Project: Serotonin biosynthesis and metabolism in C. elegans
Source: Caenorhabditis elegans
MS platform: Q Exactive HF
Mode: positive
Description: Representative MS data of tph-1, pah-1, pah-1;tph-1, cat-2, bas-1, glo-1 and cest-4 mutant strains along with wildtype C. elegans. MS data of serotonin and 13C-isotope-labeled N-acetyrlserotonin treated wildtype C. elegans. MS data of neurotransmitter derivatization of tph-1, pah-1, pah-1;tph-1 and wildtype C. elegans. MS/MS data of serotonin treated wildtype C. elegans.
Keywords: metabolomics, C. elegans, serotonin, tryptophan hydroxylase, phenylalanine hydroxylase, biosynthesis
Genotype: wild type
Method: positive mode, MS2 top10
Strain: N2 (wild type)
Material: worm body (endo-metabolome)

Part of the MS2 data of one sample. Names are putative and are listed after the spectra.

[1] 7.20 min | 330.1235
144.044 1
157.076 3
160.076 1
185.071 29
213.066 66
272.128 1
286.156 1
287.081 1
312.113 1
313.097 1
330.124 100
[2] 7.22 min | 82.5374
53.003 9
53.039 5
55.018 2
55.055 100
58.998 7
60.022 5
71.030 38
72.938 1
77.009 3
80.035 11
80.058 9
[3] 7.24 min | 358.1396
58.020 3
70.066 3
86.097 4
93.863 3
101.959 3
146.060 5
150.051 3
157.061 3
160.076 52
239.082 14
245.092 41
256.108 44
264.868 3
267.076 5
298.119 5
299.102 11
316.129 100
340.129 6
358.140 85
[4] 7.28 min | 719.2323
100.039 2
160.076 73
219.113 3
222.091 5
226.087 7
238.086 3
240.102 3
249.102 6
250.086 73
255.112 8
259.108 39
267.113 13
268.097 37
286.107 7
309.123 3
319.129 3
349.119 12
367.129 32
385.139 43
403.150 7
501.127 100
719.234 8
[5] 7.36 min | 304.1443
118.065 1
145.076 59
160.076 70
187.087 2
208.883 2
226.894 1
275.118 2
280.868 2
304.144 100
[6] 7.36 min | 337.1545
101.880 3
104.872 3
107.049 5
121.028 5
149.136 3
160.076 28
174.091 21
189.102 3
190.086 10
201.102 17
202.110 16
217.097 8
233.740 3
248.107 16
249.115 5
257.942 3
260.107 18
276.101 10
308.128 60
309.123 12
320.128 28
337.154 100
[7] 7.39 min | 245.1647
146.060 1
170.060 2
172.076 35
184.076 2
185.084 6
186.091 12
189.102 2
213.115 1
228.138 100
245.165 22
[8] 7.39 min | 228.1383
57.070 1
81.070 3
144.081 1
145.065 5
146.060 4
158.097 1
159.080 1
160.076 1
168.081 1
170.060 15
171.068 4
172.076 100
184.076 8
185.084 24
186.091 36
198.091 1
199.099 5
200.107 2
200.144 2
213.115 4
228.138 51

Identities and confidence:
1 (330.1235): Composition C20H16N3O2+; not identified further.
Annotated peaks: 330.124 C20H16N3O2+ (precursor); 213.066 C12H9N2O2+; 185.071 C11H9N2O+; 157.076 C10H9N2+
Possible structures for C20H15N3O2 [M+H]+ (probability): 20% 3,4-bis(1H-indol-3-yl)pyrrolidine-2,5-dione, O=C1NC(=O)C(c2c[nH]c3ccccc23)C1c1c[nH]c2ccccc12; 11% O=C(C1=NCCc2c1[nH]c1ccc(O)cc21)c1c[nH]c2ccccc12 (in silico); 6% O=C(C1=NCCc2c1[nH]c1cc(O)ccc21)c1c[nH]c2ccccc12 (in silico); 63% other
2 (82.5374): Not annotated.
3 (358.1396): Ion C18H20N3O5+, likely [M+H]+ of C18H19N3O5; structure open.
Annotated peaks: 358.140 C18H20N3O5+ (precursor); 340.129 C18H18N3O4+; 316.129 C16H18N3O4+; 299.102 C16H15N2O4+; 298.119 C16H16N3O3+; 267.076 C15H11N2O3+; 256.108 C14H14N3O2+; 245.092 C13H13N2O3+; 239.082 C14H11N2O2+; 160.076 C10H10NO+; 146.060 C9H8NO+
Possible structures for C18H19N3O5 [M+H]+ (probability): 39% COC(=O)C1=NN(C(C)=O)C2(CC(=O)N(c3cc(C)cc(C)c3)C2=O)C1; 61% other
4 (719.2323): Unknown.
5 (304.1443): Ion C19H18N3O+, likely [M+H]+ of C19H17N3O; structure open. Likely class: Indoles and derivatives. Estimated probability 0.92.
Annotated peaks: 304.144 C19H18N3O+ (precursor); 160.076 C10H10NO+; 145.076 C9H9N2+
Possible structures for C19H17N3O [M+H]+ (probability): 15% Oc1ccc2[nH]c3c(c2c1)CCN1Cc2cnccc2C=CC31 (in silico); 4% Oc1cccc2c3c([nH]c12)C1Cc2ccncc2C=CN1CC3 (in silico); 81% other
6 (337.1545): Ion formula probably C20H21N2O3+. Estimated probability 0.68.
Annotated peaks: 337.154 C20H21N2O3+ (precursor); 320.128 C20H18NO3+; 309.123 C18H17N2O3+; 308.128 C19H18NO3+; 276.101 C18H14NO2+; 260.107 C18H14NO+; 248.107 C17H14NO+; 217.097 C12H13N2O2+; 202.110 C12H14N2O+•; 201.102 C12H13N2O+; 190.086 C11H12NO2+; 189.102 C11H13N2O+; 174.091 C11H12NO+; 160.076 C10H10NO+; 121.028 C7H5O2+; 107.049 C7H7O+
Possible structures for C20H20N2O3 [M+H]+ (probability): 6% COC(=O)c1ccc(C2NCCc3c2[nH]c2ccc(OC)cc32)cc1 (in silico); 5% COc1ccc2[nH]c3c(c2c1)CCNC3Cc1ccc2c(c1)OCO2; 89% other
7 (245.1647): Ion C15H21N2O+, likely [M+H]+ of C15H20N2O; structure open. Estimated probability 0.84.
Annotated peaks: 245.165 C15H21N2O+ (precursor); 228.138 C15H18NO+; 186.091 C12H12NO+; 172.076 C11H10NO+
8 (228.1383): Composition C15H18NO+; not identified further.
Annotated peaks: 228.138 C15H18NO+ (precursor); 186.091 C12H12NO+; 185.084 C12H11NO+•; 184.076 C12H10NO+; 172.076 C11H10NO+; 170.060 C11H8NO+; 145.065 C10H9O+
